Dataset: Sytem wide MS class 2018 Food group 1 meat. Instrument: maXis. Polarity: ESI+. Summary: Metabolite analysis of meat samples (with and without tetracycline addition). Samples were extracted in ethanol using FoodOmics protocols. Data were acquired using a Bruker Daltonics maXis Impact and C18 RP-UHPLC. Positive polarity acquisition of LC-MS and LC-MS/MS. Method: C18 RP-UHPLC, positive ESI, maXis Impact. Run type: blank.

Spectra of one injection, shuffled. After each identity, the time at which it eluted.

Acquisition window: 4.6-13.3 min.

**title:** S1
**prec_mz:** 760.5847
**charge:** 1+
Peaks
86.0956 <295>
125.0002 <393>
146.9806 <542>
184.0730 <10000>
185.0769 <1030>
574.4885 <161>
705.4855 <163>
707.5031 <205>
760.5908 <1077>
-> C42H83NO8P+; most likely C42H82NO8P as [M+H]+. No structure assigned. Class: Glycerophospholipids. Eluted at 478 s.

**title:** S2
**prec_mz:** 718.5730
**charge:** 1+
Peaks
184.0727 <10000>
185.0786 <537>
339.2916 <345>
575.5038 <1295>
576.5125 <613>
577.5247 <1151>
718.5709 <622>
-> Lipid: PC O-32:1 (C40H80NO7P, [M+H]+). Eluted at 580 s.
Fragment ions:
- 718.5709: precursor
- 576.5125: C33H71NO4P+
- 575.5038: C37H67O4+

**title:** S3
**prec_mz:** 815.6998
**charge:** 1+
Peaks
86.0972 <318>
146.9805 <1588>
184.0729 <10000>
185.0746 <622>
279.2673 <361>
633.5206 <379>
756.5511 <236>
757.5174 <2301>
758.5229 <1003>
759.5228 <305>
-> C47H96N2O6P+; most likely C47H95N2O6P as [M+H]+. No structure assigned. Eluted at 539 s.

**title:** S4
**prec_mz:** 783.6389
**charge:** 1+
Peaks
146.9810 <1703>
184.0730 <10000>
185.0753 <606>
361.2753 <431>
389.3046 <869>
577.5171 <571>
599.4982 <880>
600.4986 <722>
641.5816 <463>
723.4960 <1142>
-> C45H88N2O6P+; most likely C45H87N2O6P as [M+H]+. No structure assigned. Class: Sphingolipids. Eluted at 499 s.
Fragment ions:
- 389.3046: C25H41O3+

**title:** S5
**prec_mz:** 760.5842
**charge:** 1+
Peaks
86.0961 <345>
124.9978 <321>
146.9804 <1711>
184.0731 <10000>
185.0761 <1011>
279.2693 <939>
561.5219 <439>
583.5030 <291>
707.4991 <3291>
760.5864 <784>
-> C42H83NO8P+; most likely C42H82NO8P as [M+H]+. No structure assigned. Class: Glycerophospholipids. Eluted at 593 s.
Fragment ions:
- 760.5864: precursor
- 561.5219: C37H69O3+
- 279.2693: C19H35O+

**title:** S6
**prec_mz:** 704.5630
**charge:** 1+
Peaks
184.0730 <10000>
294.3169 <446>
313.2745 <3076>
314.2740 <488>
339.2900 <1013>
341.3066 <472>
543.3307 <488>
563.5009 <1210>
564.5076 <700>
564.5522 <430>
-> ether phosphatidylcholine; PC O-31:1; C39H78NO7P; [M+H]+. Eluted at 569 s.
Fragment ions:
- 563.5009: C36H67O4+
- 341.3066: C21H41O3+
- 339.2900: C21H39O3+
- 313.2745: C19H37O3+
- 294.3169: C20H40N+
